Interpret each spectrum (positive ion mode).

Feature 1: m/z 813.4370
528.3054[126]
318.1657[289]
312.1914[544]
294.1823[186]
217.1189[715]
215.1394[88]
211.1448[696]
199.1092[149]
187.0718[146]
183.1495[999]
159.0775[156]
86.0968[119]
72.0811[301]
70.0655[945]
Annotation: Main product ions: 312.1914 C15H26N3O4+, 217.1189 C9H17N2O4+, 211.1448 C11H19N2O2+, 183.1495 C10H19N2O+, 72.0811 C4H10N+, 70.0655 C4H8N+. Likely formula C36H60N8O13 ([M+H]+, ion C36H61N8O13+). Likely class: Polypeptides. Eluted at 4.4 min.

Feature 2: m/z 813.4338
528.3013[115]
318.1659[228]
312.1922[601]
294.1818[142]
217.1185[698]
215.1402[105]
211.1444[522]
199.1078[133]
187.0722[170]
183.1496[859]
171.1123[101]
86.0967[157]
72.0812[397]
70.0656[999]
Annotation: Fragment formulas: 217.1185 C9H17N2O4+, 183.1496 C10H19N2O+, 70.0656 C4H8N+. Likely formula C36H60N8O13 ([M+H]+, ion C36H61N8O13+). Eluted at 4.5 min.

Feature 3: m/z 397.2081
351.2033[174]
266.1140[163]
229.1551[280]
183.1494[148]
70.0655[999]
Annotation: Peaks explained: 351.2033 C17H27N4O4+, 266.1140 C12H16N3O4+, 229.1551 C11H21N2O3+, 70.0655 C4H8N+. Likely formula C18H28N4O6 ([M+H]+, ion C18H29N4O6+). Likely class: Polypeptides. Eluted at 4.5 min.
Ranked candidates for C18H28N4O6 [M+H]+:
  0.11 CCC(C)C(NC(=O)C1CCCN1C(=O)CNC(=O)C1CCC(=O)N1)C(=O)O (in silico)
  0.03 CC(C)CC(NC(=O)C1CCCN1C(=O)CNC(=O)C1CCC(=O)N1)C(=O)O (in silico)
  0.86 other

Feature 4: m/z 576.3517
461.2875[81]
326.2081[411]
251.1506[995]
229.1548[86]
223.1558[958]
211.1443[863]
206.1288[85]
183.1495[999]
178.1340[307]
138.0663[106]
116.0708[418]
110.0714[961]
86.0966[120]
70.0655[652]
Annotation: Main product ions: 251.1506 C12H19N4O2+, 183.1495 C10H19N2O+. Likely formula C28H45N7O6 ([M+H]+, ion C28H46N7O6+). Likely class: Polypeptides. Eluted at 4.5 min.
Ranked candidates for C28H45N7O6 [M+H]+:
  0.30 CC(C)CC(NC(=O)C1CCCN1C(=O)C(CC(C)C)NC(=O)C(N)Cc1cnc[nH]1)C(=O)N1CCCC1C(=O)O
  0.04 CC(C)CC(N)C(=O)NC(Cc1cnc[nH]1)C(=O)N1CCCC1C(=O)NC(CC(C)C)C(=O)N1CCCC1C(=O)O (in silico)
  0.66 other

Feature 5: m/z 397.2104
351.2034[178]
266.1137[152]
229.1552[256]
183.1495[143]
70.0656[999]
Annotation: Fragments: 351.2034 C17H27N4O4+, 266.1137 C12H16N3O4+, 229.1552 C11H21N2O3+, 70.0656 C4H8N+. Likely formula C18H28N4O6 ([M+H]+, ion C18H29N4O6+). Likely class: Polypeptides. Eluted at 4.5 min.
Ranked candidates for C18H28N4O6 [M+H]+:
  0.11 CCC(C)C(NC(=O)C1CCCN1C(=O)CNC(=O)C1CCC(=O)N1)C(=O)O (in silico)
  0.03 CC(C)CC(NC(=O)C1CCCN1C(=O)CNC(=O)C1CCC(=O)N1)C(=O)O (in silico)
  0.86 other

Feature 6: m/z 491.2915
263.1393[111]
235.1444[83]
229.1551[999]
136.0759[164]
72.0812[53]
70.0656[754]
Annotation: Fragment formulas: 229.1551 C11H21N2O3+, 70.0656 C4H8N+. Level 4: C30H38N2O4 | [M+H]+. Eluted at 4.5 min.

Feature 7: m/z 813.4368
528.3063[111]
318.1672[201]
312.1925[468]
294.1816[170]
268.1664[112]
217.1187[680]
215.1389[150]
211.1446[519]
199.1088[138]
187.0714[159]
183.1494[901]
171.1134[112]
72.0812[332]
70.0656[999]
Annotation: Fragment formulas: 312.1925 C15H26N3O4+, 217.1187 C9H17N2O4+, 211.1446 C11H19N2O2+, 183.1494 C10H19N2O+, 72.0812 C4H10N+, 70.0656 C4H8N+. Likely formula C36H60N8O13 ([M+H]+, ion C36H61N8O13+). Likely class: Polypeptides. Eluted at 4.5 min.

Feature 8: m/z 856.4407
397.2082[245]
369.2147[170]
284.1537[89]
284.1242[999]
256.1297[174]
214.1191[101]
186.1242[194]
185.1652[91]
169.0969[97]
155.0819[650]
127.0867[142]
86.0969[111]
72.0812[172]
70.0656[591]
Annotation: Main product ions: 284.1242 C12H18N3O5+, 186.1242 C8H16N3O2+, 155.0819 C7H11N2O2+, 70.0656 C4H8N+. Composition C37H62N9O14+; not identified further. Eluted at 4.5 min.

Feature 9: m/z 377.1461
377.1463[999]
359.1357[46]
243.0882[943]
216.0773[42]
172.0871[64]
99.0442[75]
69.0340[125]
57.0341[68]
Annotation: The precursor loses H2O (water) to 359.1357. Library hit: Riboflavin; C17H20N4O6; [M+H]+; O=c1[nH]c(=O)nc2n(CC(O)C(O)C(O)CO)c3cc(C)c(C)cc3nc1-2. Eluted at 4.5 min.

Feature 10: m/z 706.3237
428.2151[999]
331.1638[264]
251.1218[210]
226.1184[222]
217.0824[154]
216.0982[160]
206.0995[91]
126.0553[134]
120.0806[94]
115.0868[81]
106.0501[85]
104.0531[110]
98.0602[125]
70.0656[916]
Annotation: Peaks explained: 428.2151 C18H30N5O7+, 251.1218 C13H19N2OS+, 226.1184 C10H16N3O3+, 70.0656 C4H8N+. Likely formula C32H47N7O9S ([M+H]+, ion C32H48N7O9S+). Likely class: Polypeptides. Eluted at 4.5 min.
Ranked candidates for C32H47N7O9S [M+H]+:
  0.18 CSCCC(N)C(=O)NC(Cc1ccccc1)C(=O)N1CCCC1C(=O)N1CCCC1C(=O)NC(CCC(N)=O)C(=O)NC(CO)C(=O)O (in silico)
  0.82 other

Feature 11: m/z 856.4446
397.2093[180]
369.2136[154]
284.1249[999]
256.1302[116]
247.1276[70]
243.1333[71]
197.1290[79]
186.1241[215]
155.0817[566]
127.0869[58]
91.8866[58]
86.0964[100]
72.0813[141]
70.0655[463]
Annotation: Main product ions: 284.1249 C12H18N3O5+, 186.1241 C8H16N3O2+, 155.0817 C7H11N2O2+, 70.0655 C4H8N+. Likely formula C37H61N9O14 ([M+H]+, ion C37H62N9O14+). Eluted at 4.5 min.

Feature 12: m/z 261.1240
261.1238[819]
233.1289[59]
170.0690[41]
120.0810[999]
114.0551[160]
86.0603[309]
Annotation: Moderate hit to cyclo(Phe-4-Hyp), C1(Cc2ccccc2)NC(=O)C2CC(O)CN2C1=O; C14H16N2O3 as [M+H]+. The formula is firmer than the structure. Alternative with the same formula: cyclo(-L-Phe-D-6-Hyp) (O=C1C(Cc2ccccc2)NC(=O)C2(O)CCCN12). Eluted at 4.5 min.

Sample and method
Organism or sample type: Gordonibacter urolithinfaciens
Instrument: Q Exactive
Extract: methanol-water (1:1)
Time: 48 h
Setting: anaerobic culture
Method: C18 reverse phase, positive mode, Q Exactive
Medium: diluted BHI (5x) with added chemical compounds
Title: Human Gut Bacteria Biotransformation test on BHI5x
